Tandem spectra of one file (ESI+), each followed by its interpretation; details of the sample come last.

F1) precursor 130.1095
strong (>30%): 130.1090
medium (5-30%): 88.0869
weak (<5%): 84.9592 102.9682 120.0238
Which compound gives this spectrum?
Likely formula C4H11N5 ([M+H]+, ion C4H12N5+). Likely class: Organonitrogen compounds. RT 0.6 min.
Annotated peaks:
88.0869 = C3H10N3+
130.1090 = C4H12N5+ precursor

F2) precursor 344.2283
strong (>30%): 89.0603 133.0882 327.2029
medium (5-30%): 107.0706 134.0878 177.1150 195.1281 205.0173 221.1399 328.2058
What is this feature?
Composition C14H34NO8+; not identified further. Likely class: Organooxygen compounds. RT 0.6 min.
Annotated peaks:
89.0603 = C4H9O2+
107.0706 = C4H11O3+
177.1150 = C11H15NO+•
327.2029 = C14H31O8+

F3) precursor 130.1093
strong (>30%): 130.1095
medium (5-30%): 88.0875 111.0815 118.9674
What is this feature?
Likely formula C4H11N5 ([M+H]+, ion C4H12N5+). Likely class: Organonitrogen compounds. RT 1.0 min.
Annotated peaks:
88.0875 = C3H10N3+
130.1095 = C4H12N5+ precursor

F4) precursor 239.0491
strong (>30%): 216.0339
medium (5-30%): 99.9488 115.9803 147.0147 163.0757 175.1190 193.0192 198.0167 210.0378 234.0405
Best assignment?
Not annotated. RT 1.2 min.

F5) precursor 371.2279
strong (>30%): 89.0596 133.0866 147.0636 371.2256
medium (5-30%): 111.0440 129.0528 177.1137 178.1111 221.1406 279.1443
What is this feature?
Composition C16H35O9+; not identified further. RT 1.3 min.
Annotated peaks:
89.0596 = C4H9O2+
111.0440 = C6H7O2+
133.0866 = C6H13O3+
177.1137 = C8H17O4+
221.1406 = C10H21O5+
371.2256 = C16H35O9+ precursor

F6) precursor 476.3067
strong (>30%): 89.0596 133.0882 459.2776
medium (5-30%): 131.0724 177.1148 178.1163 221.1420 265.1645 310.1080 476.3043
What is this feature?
Composition C20H46NO11+; not identified further. Likely class: Organooxygen compounds. RT 1.4 min.
Annotated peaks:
89.0596 = C4H9O2+
177.1148 = C11H15NO+•
221.1420 = C13H19NO2+•
476.3043 = C20H46NO11+ precursor

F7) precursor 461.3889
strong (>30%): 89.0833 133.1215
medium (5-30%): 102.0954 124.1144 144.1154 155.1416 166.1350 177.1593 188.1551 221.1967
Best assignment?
Unassigned. RT 2.7 min.

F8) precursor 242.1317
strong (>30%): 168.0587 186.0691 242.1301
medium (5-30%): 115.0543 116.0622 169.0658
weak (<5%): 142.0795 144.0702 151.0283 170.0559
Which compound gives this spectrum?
threo-Dihydrobupropion, CC(NC(C)(C)C)C(O)c1cccc(Cl)c1; C13H20ClNO, [M+H]+. No standard was run. RT 2.7 min.
Candidates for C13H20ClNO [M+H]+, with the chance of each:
threo-Dihydrobupropion, CC(NC(C)(C)C)C(O)c1cccc(Cl)c1 0.92
none of these 0.08
Annotated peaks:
115.0543 = C9H7+
168.0587 = C9H11ClN+
186.0691 = C9H13ClNO+ from *NC(C)C(O)c1cccc(Cl)c1
242.1301 = C13H21ClNO+ precursor

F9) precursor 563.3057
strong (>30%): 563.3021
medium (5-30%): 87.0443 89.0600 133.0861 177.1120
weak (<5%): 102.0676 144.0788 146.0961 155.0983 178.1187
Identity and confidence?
Likely formula C25H48O12 ([M+Na]+, ion C25H48NaO12+). Another ion of the same compound would help confirm this. RT 2.8 min.
Annotated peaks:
87.0443 = C4H7O2+
89.0600 = C4H9O2+
133.0861 = C6H13O3+
177.1120 = C8H17O4+
563.3021 = C25H48NaO12+ precursor

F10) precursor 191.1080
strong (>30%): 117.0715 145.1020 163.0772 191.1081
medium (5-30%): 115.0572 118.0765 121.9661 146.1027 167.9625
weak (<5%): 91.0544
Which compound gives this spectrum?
Composition C12H15O2+; not identified further. Possibly formed in the source. RT 2.8 min.
Annotated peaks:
91.0544 = C7H7+
117.0715 = C9H9+
145.1020 = C11H13+
163.0772 = C10H11O2+
191.1081 = C12H15O2+ precursor

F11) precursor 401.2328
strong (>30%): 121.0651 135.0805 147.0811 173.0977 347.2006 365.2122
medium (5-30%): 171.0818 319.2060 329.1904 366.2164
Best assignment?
Composition C24H33O5+; not identified further. Likely class: Steroids and steroid derivatives. RT 2.9 min.
Annotated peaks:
121.0651 = C8H9O+
135.0805 = C9H11O+
147.0811 = C10H11O+
171.0818 = C12H11O+
173.0977 = C12H13O+
319.2060 = C23H27O+
329.1904 = C24H25O+
347.2006 = C24H27O2+
365.2122 = C24H29O3+

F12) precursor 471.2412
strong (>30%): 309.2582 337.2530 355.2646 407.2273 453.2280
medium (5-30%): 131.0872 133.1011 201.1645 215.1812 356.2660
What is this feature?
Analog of 12-Ketolithocholic acid (CC(CCC(=O)O)C1CCC2C3CCC4CC(O)CCC4(C)C3CC(=O)C12C); mass difference +79.9568, +O3S. (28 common, 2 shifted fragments) Formula C24H38O7S, [M+H]+. The formula is firmer than the structure. RT 2.9 min.
Annotated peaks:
131.0872 = C10H11+
133.1011 = C10H13+
201.1645 = C15H21+
215.1812 = C16H23+
309.2582 = C23H33+
407.2273 = C23H35O4S+

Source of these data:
Species: Homo sapiens
Mass spectrometer: maXis
This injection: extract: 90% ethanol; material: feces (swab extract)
Dataset: AMG 500 09202016
Keywords: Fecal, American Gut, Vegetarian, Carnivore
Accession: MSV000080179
